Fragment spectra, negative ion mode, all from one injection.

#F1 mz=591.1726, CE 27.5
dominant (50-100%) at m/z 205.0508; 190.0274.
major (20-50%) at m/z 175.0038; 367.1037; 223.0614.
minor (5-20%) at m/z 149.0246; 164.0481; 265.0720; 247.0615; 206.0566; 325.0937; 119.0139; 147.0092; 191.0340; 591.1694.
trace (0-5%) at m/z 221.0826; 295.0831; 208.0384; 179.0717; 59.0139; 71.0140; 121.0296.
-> Ion formula C28H31O14-; adduct and structure open. Class: Cinnamic acids and derivatives. Estimated probability 1.00.
Peak formulas, by exact mass: 149.0246 C8H5O3- | 164.0481 C9H8O3-• | 190.0274 C10H6O4-• | 205.0508 C11H9O4- | 221.0826 C12H13O4- | 223.0614 C11H11O5- | 247.0615 C13H11O5- | 265.0720 C13H13O6- | 325.0937 C15H17O8- | 367.1037 C17H19O9- | 591.1694 C28H31O14- (precursor)

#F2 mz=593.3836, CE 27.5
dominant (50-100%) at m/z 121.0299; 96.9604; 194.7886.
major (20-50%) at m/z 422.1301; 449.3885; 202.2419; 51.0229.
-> Not annotated.

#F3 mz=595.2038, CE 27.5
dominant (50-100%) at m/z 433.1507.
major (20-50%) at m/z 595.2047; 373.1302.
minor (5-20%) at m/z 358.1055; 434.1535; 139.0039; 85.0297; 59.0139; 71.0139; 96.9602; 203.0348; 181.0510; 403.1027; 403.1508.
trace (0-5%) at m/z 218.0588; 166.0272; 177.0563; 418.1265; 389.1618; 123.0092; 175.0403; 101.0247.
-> Likely formula C28H36O14 ([M-H]-, ion C28H35O14-). Estimated probability 0.97.
Chance of each structure for C28H36O14 [M-H]-: COc1cc(C2OC(OC3OC(CO)C(O)C(O)C3O)C3C(c4cc(OC)c(O)c(OC)c4)OCC23)cc(OC)c1O (in silico), p=6% | COc1cc(C(=O)C2COC(c3cc(OC)c(O)c(OC)c3)C2COC2OC(CO)C(O)C(O)C2O)cc(OC)c1O, p=5% | other, p=89%
Peak formulas, by exact mass: 59.0139 C2H3O2- | 71.0139 C3H3O2- | 85.0297 C4H5O2- | 177.0563 C10H9O3- | 181.0510 C9H9O4- | 203.0348 C11H7O4- | 358.1055 C19H18O7-• | 373.1302 C20H21O7- | 389.1618 C21H25O7- | 433.1507 C22H25O9- | 595.2047 C28H35O14- (precursor)

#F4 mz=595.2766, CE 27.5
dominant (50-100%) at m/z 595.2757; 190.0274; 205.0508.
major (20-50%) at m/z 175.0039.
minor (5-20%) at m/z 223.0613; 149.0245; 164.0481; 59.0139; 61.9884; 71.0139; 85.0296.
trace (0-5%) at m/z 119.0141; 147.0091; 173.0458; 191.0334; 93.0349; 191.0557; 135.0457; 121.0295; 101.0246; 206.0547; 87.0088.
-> Likely formula C30H44O12 ([M-H]-, ion C30H43O12-). Estimated probability 0.99.
Chance of each structure for C30H44O12 [M-H]-: COc1cc(C=CC(=O)OCC2OC(OC3CC(C)C(O)(C=CC(C)O)C(C)(C)C3)C(O)C(O)C2O)cc(OC)c1O, p=44% | other, p=56%
Peak formulas, by exact mass: 59.0139 C2H3O2- | 71.0139 C3H3O2- | 85.0296 C4H5O2- | 93.0349 C6H5O- | 121.0295 C7H5O2- | 135.0457 C8H7O2- | 149.0245 C8H5O3- | 164.0481 C9H8O3-• | 173.0458 C7H9O5- | 190.0274 C10H6O4-• | 191.0557 C7H11O6- | 205.0508 C11H9O4- | 223.0613 C11H11O5- | 595.2757 C30H43O12- (precursor)

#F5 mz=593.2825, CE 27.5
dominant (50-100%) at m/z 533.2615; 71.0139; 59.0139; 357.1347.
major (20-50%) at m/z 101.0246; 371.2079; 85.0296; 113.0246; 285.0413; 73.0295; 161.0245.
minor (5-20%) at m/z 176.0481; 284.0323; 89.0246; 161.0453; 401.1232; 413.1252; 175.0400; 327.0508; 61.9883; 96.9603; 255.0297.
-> Ion formula C27H45O14-; adduct and structure open. Estimated probability 0.99.
Peak formulas, by exact mass: 59.0139 C2H3O2- | 71.0139 C3H3O2- | 73.0295 C3H5O2- | 85.0296 C4H5O2- | 89.0246 C3H5O3- | 101.0246 C4H5O3- | 113.0246 C5H5O3- | 161.0245 C9H5O3- | 161.0453 C6H9O5- | 175.0400 C10H7O3- | 176.0481 C10H8O3-• | 284.0323 C15H8O6-• | 285.0413 C15H9O6- | 371.2079 C19H31O7- | 533.2615 C25H41O12- loss of C2H4O2

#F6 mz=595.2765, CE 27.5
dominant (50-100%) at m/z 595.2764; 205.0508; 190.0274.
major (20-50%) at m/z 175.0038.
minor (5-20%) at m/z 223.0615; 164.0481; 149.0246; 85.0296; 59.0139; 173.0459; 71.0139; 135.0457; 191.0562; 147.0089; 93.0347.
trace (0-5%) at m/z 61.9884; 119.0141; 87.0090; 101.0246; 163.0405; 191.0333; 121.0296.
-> Ion formula C30H43O12-; adduct and structure open. Estimated probability 0.99.
Peak formulas, by exact mass: 59.0139 C2H3O2- | 71.0139 C3H3O2- | 85.0296 C4H5O2- | 87.0090 C3H3O3- | 93.0347 C6H5O- | 101.0246 C4H5O3- | 121.0296 C7H5O2- | 135.0457 C8H7O2- | 149.0246 C8H5O3- | 163.0405 C9H7O3- | 164.0481 C9H8O3-• | 173.0459 C7H9O5- | 190.0274 C10H6O4-• | 191.0562 C7H11O6- | 205.0508 C11H9O4- | 223.0615 C11H11O5- | 595.2764 C30H43O12- (precursor)

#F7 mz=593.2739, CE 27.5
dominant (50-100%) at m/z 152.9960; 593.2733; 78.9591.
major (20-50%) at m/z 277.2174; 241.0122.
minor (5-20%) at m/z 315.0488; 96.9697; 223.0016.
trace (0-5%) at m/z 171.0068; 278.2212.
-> [M-H]- of LPI 18:3, C27H47O12P (rule-based lipid annotation).
Peak formulas, by exact mass: 78.9591 O3P- | 96.9697 H2O4P- | 152.9960 C3H6O5P- | 223.0016 C6H8O7P- | 241.0122 C6H10O8P- | 277.2174 C18H29O2- | 315.0488 C9H16O10P- | 593.2733 C27H46O12P- (precursor)

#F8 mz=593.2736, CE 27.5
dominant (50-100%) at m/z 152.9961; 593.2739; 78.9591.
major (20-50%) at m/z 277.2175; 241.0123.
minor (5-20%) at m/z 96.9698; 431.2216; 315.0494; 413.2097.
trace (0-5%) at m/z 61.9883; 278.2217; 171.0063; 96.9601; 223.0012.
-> Lipid: LPI 18:3 (C27H47O12P, [M-H]-). Double-bond position and branching are not determined.
Peak formulas, by exact mass: 78.9591 O3P- | 96.9698 H2O4P- | 152.9961 C3H6O5P- | 241.0123 C6H10O8P- | 277.2175 C18H29O2- | 315.0494 C9H16O10P- | 413.2097 C21H34O6P- | 431.2216 C21H36O7P- | 593.2739 C27H46O12P- (precursor)

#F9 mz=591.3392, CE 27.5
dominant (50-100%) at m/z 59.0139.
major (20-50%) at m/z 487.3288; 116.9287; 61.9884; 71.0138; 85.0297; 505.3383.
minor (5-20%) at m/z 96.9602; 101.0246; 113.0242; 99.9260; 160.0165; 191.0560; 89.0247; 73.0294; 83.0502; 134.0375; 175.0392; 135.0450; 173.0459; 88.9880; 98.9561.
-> Ion formula C29H51O12-; adduct and structure open. Estimated probability 0.95.
Peak formulas, by exact mass: 59.0139 C2H3O2- | 71.0138 C3H3O2- | 73.0294 C3H5O2- | 83.0502 C5H7O- | 85.0297 C4H5O2- | 88.9880 C2HO4- | 89.0247 C3H5O3- | 101.0246 C4H5O3- | 113.0242 C5H5O3- | 135.0450 C8H7O2- | 173.0459 C7H9O5- | 191.0560 C7H11O6- | 487.3288 C26H47O8- | 505.3383 C26H49O9- loss of C3H2O3

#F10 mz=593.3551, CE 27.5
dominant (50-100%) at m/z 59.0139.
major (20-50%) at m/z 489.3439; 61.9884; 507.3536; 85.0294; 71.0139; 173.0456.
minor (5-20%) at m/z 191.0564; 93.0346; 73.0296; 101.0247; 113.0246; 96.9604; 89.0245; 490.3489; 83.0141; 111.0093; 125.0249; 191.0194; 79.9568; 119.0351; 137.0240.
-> Ion formula C29H53O12-; adduct and structure open. Estimated probability 0.96.
Peak formulas, by exact mass: 59.0139 C2H3O2- | 71.0139 C3H3O2- | 73.0296 C3H5O2- | 83.0141 C4H3O2- | 85.0294 C4H5O2- | 89.0245 C3H5O3- | 93.0346 C6H5O- | 101.0247 C4H5O3- | 111.0093 C5H3O3- | 113.0246 C5H5O3- | 119.0351 C4H7O4- | 125.0249 C6H5O3- | 137.0240 C7H5O3- | 173.0456 C7H9O5- | 191.0194 C6H7O7- | 191.0564 C7H11O6- | 489.3439 C26H49O8- | 507.3536 C26H51O9- loss of C3H2O3

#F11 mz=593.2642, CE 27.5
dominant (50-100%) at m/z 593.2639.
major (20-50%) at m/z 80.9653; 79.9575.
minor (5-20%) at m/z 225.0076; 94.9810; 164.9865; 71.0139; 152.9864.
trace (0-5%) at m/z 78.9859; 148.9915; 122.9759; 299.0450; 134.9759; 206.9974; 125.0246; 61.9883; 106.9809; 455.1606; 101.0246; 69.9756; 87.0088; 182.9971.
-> Likely formula C27H46O12S ([M-H]-, ion C27H45O12S-). Estimated probability 0.96.
Peak formulas, by exact mass: 71.0139 C3H3O2- | 78.9859 CH3O2S- | 80.9653 HO3S- | 87.0088 C3H3O3- | 94.9810 CH3O3S- | 101.0246 C4H5O3- | 106.9809 C2H3O3S- | 122.9759 C2H3O4S- | 125.0246 C6H5O3- | 134.9759 C3H3O4S- | 148.9915 C4H5O4S- | 152.9864 C3H5O5S- | 164.9865 C4H5O5S- | 206.9974 C6H7O6S- | 225.0076 C6H9O7S- | 299.0450 C9H15O9S- | 455.1606 C18H31O11S- | 593.2639 C27H45O12S- (precursor)

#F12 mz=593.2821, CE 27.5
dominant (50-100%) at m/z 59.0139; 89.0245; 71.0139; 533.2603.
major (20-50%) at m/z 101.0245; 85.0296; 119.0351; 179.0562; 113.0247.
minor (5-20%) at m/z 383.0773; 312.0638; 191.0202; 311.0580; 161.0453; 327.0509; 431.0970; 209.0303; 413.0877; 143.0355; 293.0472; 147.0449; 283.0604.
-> Ion formula C27H45O14-; adduct and structure open. Estimated probability 0.95.
Peak formulas, by exact mass: 59.0139 C2H3O2- | 71.0139 C3H3O2- | 85.0296 C4H5O2- | 89.0245 C3H5O3- | 101.0245 C4H5O3- | 113.0247 C5H5O3- | 119.0351 C4H7O4- | 143.0355 C6H7O4- | 147.0449 C9H7O2- | 161.0453 C6H9O5- | 179.0562 C6H11O6- | 191.0202 C6H7O7- | 209.0303 C6H9O8- | 312.0638 C17H12O6-• | 533.2603 C25H41O12- loss of C2H4O2

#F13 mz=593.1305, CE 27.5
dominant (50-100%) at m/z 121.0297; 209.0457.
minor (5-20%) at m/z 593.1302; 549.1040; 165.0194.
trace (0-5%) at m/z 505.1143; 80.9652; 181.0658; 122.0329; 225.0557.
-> Likely formula C30H26O13 ([M-H]-, ion C30H25O13-). Estimated probability 0.93.
Chance of each structure for C30H26O13 [M-H]-: O=C(O)c1ccc(C(=O)OCCOC(=O)c2ccc(C(=O)OCCOC(=O)c3ccc(C(=O)OCCO)cc3)cc2)cc1, p=29% | other, p=71%
Peak formulas, by exact mass: 121.0297 C7H5O2- | 165.0194 C8H5O4- | 209.0457 C10H9O5- | 549.1040 C28H21O12- loss of C2H4O | 593.1302 C30H25O13- (precursor)

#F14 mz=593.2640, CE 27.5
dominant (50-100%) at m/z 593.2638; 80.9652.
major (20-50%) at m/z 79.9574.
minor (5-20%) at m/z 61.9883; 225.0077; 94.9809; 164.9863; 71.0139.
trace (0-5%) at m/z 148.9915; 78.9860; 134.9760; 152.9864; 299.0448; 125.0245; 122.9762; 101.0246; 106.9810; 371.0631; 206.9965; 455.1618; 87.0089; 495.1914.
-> Ion formula C27H45O12S-; adduct and structure open. Estimated probability 0.97.
Peak formulas, by exact mass: 71.0139 C3H3O2- | 78.9860 CH3O2S- | 80.9652 HO3S- | 94.9809 CH3O3S- | 101.0246 C4H5O3- | 106.9810 C2H3O3S- | 122.9762 C2H3O4S- | 125.0245 C6H5O3- | 134.9760 C3H3O4S- | 148.9915 C4H5O4S- | 152.9864 C3H5O5S- | 164.9863 C4H5O5S- | 206.9965 C6H7O6S- | 225.0077 C6H9O7S- | 299.0448 C9H15O9S- | 593.2638 C27H45O12S- (precursor)

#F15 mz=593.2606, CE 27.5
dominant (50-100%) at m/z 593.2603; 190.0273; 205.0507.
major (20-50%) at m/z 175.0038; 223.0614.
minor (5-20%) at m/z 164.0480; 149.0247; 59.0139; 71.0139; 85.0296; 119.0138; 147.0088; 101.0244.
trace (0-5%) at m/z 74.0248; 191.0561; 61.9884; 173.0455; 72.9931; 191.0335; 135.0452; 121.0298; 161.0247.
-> Ion formula C30H41O12-; adduct and structure open. Estimated probability 1.00.
Peak formulas, by exact mass: 59.0139 C2H3O2- | 71.0139 C3H3O2- | 72.9931 C2HO3- | 85.0296 C4H5O2- | 101.0244 C4H5O3- | 121.0298 C7H5O2- | 135.0452 C8H7O2- | 149.0247 C8H5O3- | 161.0247 C9H5O3- | 164.0480 C9H8O3-• | 173.0455 C7H9O5- | 190.0273 C10H6O4-• | 191.0561 C7H11O6- | 205.0507 C11H9O4- | 223.0614 C11H11O5- | 593.2603 C30H41O12- (precursor)

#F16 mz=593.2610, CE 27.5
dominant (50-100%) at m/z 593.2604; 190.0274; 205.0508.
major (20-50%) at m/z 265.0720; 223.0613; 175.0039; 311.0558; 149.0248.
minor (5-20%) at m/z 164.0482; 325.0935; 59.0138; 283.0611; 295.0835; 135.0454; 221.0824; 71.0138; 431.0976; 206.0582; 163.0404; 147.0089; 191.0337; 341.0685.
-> Ion formula C30H41O12-; adduct and structure open. Estimated probability 1.00.
Peak formulas, by exact mass: 59.0138 C2H3O2- | 71.0138 C3H3O2- | 135.0454 C8H7O2- | 149.0248 C8H5O3- | 163.0404 C9H7O3- | 164.0482 C9H8O3-• | 190.0274 C10H6O4-• | 205.0508 C11H9O4- | 221.0824 C12H13O4- | 223.0613 C11H11O5- | 265.0720 C13H13O6- | 283.0611 C16H11O5- | 295.0835 C14H15O7- | 311.0558 C17H11O6- | 325.0935 C15H17O8- | 593.2604 C30H41O12- (precursor)

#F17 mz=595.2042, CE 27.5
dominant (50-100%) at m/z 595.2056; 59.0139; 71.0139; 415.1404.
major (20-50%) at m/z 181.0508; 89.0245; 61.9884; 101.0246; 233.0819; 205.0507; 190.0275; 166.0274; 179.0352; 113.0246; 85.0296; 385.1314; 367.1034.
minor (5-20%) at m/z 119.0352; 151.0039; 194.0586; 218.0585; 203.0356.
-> Ion formula C28H35O14-; adduct and structure open. Class: Lignan glycosides. Estimated probability 1.00.
Peak formulas, by exact mass: 59.0139 C2H3O2- | 71.0139 C3H3O2- | 85.0296 C4H5O2- | 89.0245 C3H5O3- | 101.0246 C4H5O3- | 113.0246 C5H5O3- | 119.0352 C4H7O4- | 166.0274 C8H6O4-• | 179.0352 C9H7O4- | 181.0508 C9H9O4- | 190.0275 C10H6O4-• | 194.0586 C10H10O4-• | 203.0356 C11H7O4- | 205.0507 C11H9O4- | 218.0585 C12H10O4-• | 233.0819 C13H13O4- | 367.1034 C17H19O9- | 415.1404 C22H23O8- | 595.2056 C28H35O14- (precursor)

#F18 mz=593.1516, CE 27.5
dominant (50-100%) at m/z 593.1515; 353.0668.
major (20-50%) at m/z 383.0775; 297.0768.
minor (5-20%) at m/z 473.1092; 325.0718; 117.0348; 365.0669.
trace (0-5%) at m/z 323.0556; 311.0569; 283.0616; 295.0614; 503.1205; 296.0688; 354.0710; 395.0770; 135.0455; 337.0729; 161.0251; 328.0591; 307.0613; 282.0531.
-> Neutral formula C27H30O15 ([M-H]-); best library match Vicenin 2, SMILES O=c1cc(-c2ccc(O)cc2)oc2c(C3OC(CO)C(O)C(O)C3O)c(O)c(C3OC(CO)C(O)C(O)C3O)c(O)c12.
Peak formulas, by exact mass: 117.0348 C8H5O- | 135.0455 C8H7O2- | 161.0251 C9H5O3- | 283.0616 C16H11O5- | 295.0614 C17H11O5- | 297.0768 C17H13O5- | 307.0613 C18H11O5- | 311.0569 C17H11O6- | 325.0718 C18H13O6- | 337.0729 C19H13O6- | 353.0668 C19H13O7- | 365.0669 C20H13O7- | 383.0775 C20H15O8- | 395.0770 C21H15O8- | 473.1092 C23H21O11- | 503.1205 C24H23O12- loss of C3H6O3 | 593.1515 C27H29O15- (precursor)

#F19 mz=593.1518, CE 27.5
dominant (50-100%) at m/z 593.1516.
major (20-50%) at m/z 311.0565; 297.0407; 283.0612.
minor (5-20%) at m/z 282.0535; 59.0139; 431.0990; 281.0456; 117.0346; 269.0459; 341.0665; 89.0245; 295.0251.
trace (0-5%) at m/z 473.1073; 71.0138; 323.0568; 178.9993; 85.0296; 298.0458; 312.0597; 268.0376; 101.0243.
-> Level 2: Saponarin | C27H30O15 | [M-H]- | O=c1cc(-c2ccc(O)cc2)oc2cc(OC3OC(CO)C(O)C(O)C3O)c(C3OC(CO)C(O)C(O)C3O)c(O)c12 Isomers are not excluded. (Phenylpropanoids and polyketides / Flavonoids).
Peak formulas, by exact mass: 117.0346 C8H5O- | 269.0459 C15H9O5- | 281.0456 C16H9O5- | 282.0535 C16H10O5-• | 283.0612 C16H11O5- | 297.0407 C16H9O6- | 311.0565 C17H11O6- | 323.0568 C18H11O6- | 341.0665 C18H13O7- | 431.0990 C21H19O10- | 593.1516 C27H29O15- (precursor)

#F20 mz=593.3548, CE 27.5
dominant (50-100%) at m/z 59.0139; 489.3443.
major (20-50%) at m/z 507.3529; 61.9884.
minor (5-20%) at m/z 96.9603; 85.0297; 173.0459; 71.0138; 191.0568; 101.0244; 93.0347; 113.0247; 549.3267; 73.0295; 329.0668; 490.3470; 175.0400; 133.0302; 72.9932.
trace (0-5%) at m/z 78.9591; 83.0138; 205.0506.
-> Ion formula C29H53O12-; adduct and structure open. Estimated probability 0.96.
Peak formulas, by exact mass: 59.0139 C2H3O2- | 71.0138 C3H3O2- | 72.9932 C2HO3- | 73.0295 C3H5O2- | 83.0138 C4H3O2- | 85.0297 C4H5O2- | 93.0347 C6H5O- | 101.0244 C4H5O3- | 113.0247 C5H5O3- | 133.0302 C8H5O2- | 173.0459 C7H9O5- | 175.0400 C10H7O3- | 191.0568 C7H11O6- | 205.0506 C11H9O4- | 489.3443 C26H49O8-

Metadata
Study organism: Phyllostachys edulis
MS platform: Q Exactive
Data set: Reference metabolome of Phyllostachys edulis, several tissues, redundant spectra removed
